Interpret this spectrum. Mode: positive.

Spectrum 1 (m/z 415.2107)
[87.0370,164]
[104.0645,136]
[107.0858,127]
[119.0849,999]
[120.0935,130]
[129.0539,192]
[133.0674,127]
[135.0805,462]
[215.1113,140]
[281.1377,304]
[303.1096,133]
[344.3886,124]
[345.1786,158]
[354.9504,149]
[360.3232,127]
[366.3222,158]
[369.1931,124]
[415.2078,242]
Ion formula C22H32NaO6+; adduct and structure open. Estimated probability 0.95. It comes off at 324 s.
Fragment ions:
  415.2078: C22H32NaO6+ precursor
  135.0805: C9H11O+
  119.0849: C9H11+
  107.0858: C8H11+

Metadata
Instrument: maXis
Sample: method: C18 reversed-phase, positive mode, maXis; run type: blank
Title: Skin of the Hadza - C18-LC-MS/MS Positive Polarity
Repository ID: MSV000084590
